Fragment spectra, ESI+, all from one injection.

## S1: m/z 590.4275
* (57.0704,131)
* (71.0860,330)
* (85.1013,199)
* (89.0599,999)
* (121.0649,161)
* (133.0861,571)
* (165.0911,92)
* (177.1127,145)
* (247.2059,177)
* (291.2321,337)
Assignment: C31H60NO9+; most likely C31H56O9 as [M+NH4]+. No structure assigned. (p = 0.97). It comes off at 11.4 min.
Peak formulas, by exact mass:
57.0704 C4H9+
71.0860 C5H11+
85.1013 C6H13+
121.0649 C8H9O+
165.0911 C10H13O2+
247.2059 C17H27O+
291.2321 C19H31O2+
Chance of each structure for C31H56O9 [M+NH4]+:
CCCCCCCCCc1ccc(OCCOCCOCCOCCOCCOCCOCCOCCO)cc1 (0.42)
CCCCCCC(C)(C)c1ccc(OCCOCCOCCOCCOCCOCCOCCOCCO)cc1 (0.07)
CCC(C)CCC(CC)c1ccc(OCCOCCOCCOCCOCCOCCOCCOCCO)cc1 (0.03)
not listed (0.48)

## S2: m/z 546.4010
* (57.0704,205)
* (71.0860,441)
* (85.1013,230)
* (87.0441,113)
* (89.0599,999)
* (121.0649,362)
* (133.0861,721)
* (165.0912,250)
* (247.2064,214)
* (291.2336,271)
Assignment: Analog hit: Nonoxynol-9 | CCCCCCCCCc1ccc(OCCOCCOCCOCCOCCOCCOCCOCCOCCO)cc1 | [M+NH4]+ | delta -88.0524 | -C4H8O2. That gives C29H52O8 ([M+NH4]+). Treat the relationship as a lead only. It comes off at 11.4 min.
Peak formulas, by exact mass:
57.0704 C4H9+
71.0860 C5H11+
85.1013 C6H13+
87.0441 C4H7O2+
121.0649 C8H9O+
165.0912 C10H13O2+
247.2064 C17H27O+

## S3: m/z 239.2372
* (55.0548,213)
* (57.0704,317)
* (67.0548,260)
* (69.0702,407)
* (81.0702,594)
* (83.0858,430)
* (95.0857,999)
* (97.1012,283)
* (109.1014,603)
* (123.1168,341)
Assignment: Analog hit: FOH 18:2 | [M+H]+ | delta -28.0313 | -C2H4. Likely C16H30O, observed as [M+H]+. Probably C2H4 fewer (chain two carbons shorter); the site is not known. It comes off at 11.2 min.
Peak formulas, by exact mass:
55.0548 C4H7+
57.0704 C4H9+
67.0548 C5H7+
69.0702 C5H9+
81.0702 C6H9+
83.0858 C6H11+
95.0857 C7H11+
97.1012 C7H13+
109.1014 C8H13+
123.1168 C9H15+

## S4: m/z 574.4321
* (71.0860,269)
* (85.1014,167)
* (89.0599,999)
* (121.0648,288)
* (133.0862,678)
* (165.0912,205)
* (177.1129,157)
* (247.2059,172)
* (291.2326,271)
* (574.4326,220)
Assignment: Ion formula C31H60NO8+; adduct and structure open. (p = 0.92). It comes off at 11.4 min.
Peak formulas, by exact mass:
71.0860 C5H11+
85.1014 C6H13+
121.0648 C8H9O+
165.0912 C10H13O2+
247.2059 C17H27O+
291.2326 C19H31O2+
574.4326 C31H60NO8+ precursor

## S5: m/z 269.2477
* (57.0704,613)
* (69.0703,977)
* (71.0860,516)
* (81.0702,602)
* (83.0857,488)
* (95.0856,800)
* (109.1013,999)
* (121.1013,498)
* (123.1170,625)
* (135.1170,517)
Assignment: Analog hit: FA 18:1 | [M+H]+ | delta -14.0157 | -CH2. Likely C17H32O2, observed as [M+H]+. Most simply one CH2 fewer (demethylated form or lower homolog), position undetermined. The scaffold is a hypothesis. It comes off at 11.2 min.
Peak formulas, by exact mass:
57.0704 C4H9+
69.0703 C5H9+
71.0860 C5H11+
81.0702 C6H9+
83.0857 C6H11+
95.0856 C7H11+
109.1013 C8H13+
121.1013 C9H13+
123.1170 C9H15+
135.1170 C10H15+

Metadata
Mass spectrometer: Q Exactive
Study design: Common burger ingredients and whole burgers were extracted and profiled by untargeted LC-MS/MS to characterize the food metabolome of a typical human diet. Food types are compared, and two methanol-water ratios were used for some ingredients.
This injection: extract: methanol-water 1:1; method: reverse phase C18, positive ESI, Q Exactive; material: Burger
Study: Burger ingredients common human diet
